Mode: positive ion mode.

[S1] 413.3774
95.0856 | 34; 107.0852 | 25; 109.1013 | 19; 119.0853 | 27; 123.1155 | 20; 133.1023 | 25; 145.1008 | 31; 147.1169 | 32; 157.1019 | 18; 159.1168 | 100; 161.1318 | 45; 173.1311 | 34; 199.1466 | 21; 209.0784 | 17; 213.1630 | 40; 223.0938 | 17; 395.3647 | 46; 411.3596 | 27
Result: Composition C29H49O+; not identified further. tR 9.2 min.
Fragment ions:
95.0856 C7H11+
107.0852 C8H11+
109.1013 C8H13+
119.0853 C9H11+
145.1008 C11H13+
147.1169 C11H15+
157.1019 C12H13+
159.1168 C12H15+
161.1318 C12H17+
213.1630 C16H21+

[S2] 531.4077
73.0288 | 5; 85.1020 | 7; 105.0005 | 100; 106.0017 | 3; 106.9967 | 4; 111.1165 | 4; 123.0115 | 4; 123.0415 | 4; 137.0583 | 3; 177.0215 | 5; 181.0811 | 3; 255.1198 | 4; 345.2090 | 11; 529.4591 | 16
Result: C30H59O5S+; most likely C30H58O5S as [M+H]+. No structure assigned. tR 10.0 min.
Ranked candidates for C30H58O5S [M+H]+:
Didodecyl 3,3'-sulphinylbispropionate, CCCCCCCCCCCCOC(=O)CC[S+]([O-])CCC(=O)OCCCCCCCCCCCC (0.44)
CCCCCCCCCCCCOC(=O)CCSCCC(=O)OCCCCCCC(O)CCCCC (0.04)
CCCCCCCCCCCCOC(=O)CCSCC(O)C(=O)OCCCCCCCCCCCC (0.03)
CCCCCCCCCCCCOC(=O)CCSCCC(=O)OCCCCCCCCCCCCO (in silico) (0.03)
not listed (0.46)
Fragment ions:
73.0288 C3H5O2+
85.1020 C6H13+
105.0005 C3H5O2S+
106.9967 C2H3O5+
123.0115 C3H7O3S+
177.0215 C6H9O4S+
345.2090 C18H33O4S+ (C12H26O lost)

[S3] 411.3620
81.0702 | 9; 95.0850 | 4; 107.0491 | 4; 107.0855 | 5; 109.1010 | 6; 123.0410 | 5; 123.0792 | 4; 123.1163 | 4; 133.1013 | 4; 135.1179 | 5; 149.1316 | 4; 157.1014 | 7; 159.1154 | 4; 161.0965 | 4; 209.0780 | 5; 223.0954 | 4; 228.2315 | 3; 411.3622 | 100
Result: Composition C29H47O+; not identified further. tR 10.5 min.
Ranked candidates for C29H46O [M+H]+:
22-Dehydroclerosterol, C=C(C)C(C=CC(C)C1CCC2C3CC=C4CC(O)CCC4(C)C3CCC12C)CC (0.05)
C=C(CCC(C)C1CC1C)C1CCC2C3CC=C4CC(O)CCC4(C)C3CCC12C (0.04)
C=C(C(C)C)C1CC1C(C)C1CCC2C3CC=C4CC(O)CCC4(C)C3CCC12C (0.04)
not listed (0.87)
Fragment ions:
81.0702 C6H9+
95.0850 C7H11+
107.0491 C7H7O+
107.0855 C8H11+
109.1010 C8H13+
123.1163 C9H15+
133.1013 C10H13+
149.1316 C11H17+
157.1014 C12H13+
161.0965 C11H13O+
411.3622 C29H47O+ (precursor)

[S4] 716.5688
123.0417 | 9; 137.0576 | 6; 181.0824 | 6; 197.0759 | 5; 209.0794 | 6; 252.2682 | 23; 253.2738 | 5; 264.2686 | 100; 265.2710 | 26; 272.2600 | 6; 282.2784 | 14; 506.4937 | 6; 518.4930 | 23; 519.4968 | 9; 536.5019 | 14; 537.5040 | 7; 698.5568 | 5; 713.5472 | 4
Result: [M+H]+ of HexCer 34:1;O3, C40H77NO9. tR 9.6 min.
Fragment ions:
252.2682 C17H34N+
264.2686 C18H34N+
282.2784 C18H36NO+
506.4937 C33H64NO2+
518.4930 C34H64NO2+ (C6H14O7 lost)
536.5019 C34H66NO3+ (C6H12O6 lost)
698.5568 C40H76NO8+ (H2O lost)

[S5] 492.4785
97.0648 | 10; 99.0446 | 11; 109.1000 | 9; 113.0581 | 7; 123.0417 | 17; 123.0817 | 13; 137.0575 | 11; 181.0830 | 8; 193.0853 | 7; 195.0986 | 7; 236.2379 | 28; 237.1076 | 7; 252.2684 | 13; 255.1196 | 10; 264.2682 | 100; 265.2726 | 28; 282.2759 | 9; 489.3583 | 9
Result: [M+H-H2O]+ of Cer 18:1;O2/14:0, C32H63NO3 (rule-based lipid annotation). tR 10.2 min.
Fragment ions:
97.0648 C6H9O+
99.0446 C5H7O2+
236.2379 C16H30N+
252.2684 C17H34N+
264.2682 C18H34N+

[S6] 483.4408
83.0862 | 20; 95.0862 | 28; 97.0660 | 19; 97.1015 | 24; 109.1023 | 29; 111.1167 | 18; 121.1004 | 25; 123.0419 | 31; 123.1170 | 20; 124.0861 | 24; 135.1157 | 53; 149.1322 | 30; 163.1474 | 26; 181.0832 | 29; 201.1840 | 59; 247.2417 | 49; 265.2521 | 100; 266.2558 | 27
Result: C30H59O4+; most likely C30H58O4 as [M+H]+. No structure assigned. Class: Fatty Acyls. tR 10.4 min.
Ranked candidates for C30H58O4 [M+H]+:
10-dodecanoyloxyoctadecanoic acid, CCCCCCCCCCCC(=O)OC(CCCCCCCC)CCCCCCCCC(=O)O (0.16)
12-dodecanoyloxyoctadecanoic acid, CCCCCCCCCCCC(=O)OC(CCCCCC)CCCCCCCCCCC(=O)O (0.08)
11-dodecanoyloxyoctadecanoic acid, CCCCCCCCCCCC(=O)OC(CCCCCCC)CCCCCCCCCC(=O)O (0.04)
FAHFA 30:0, CCCCCCCCCCCC(=O)OC(CCCCCCCCC)CCCCCCCC(=O)O (0.04)
13-dodecanoyloxyoctadecanoic acid, CCCCCCCCCCCC(=O)OC(CCCCC)CCCCCCCCCCCC(=O)O (0.03)
not listed (0.65)
Fragment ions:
83.0862 C6H11+
95.0862 C7H11+
97.1015 C7H13+
111.1167 C8H15+
121.1004 C9H13+
123.1170 C9H15+
135.1157 C10H15+
149.1322 C11H17+
163.1474 C12H19+
201.1840 C12H25O2+
247.2417 C18H31+
265.2521 C18H33O+

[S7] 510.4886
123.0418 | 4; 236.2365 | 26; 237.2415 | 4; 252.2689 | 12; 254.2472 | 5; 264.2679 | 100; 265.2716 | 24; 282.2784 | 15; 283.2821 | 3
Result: Cer 18:1;O2/14:0, C32H63NO3, [M+H]+; ceramide by its class-specific fragments. tR 10.2 min.
Fragment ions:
236.2365 C16H30N+
252.2689 C17H34N+
254.2472 C16H32NO+
264.2679 C18H34N+
282.2784 C18H36NO+

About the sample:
Sample origin: Homo sapiens
MS platform: maXis
Method: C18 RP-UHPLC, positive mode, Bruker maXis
Material: infant stool
Clinical group: preterm infant
Study: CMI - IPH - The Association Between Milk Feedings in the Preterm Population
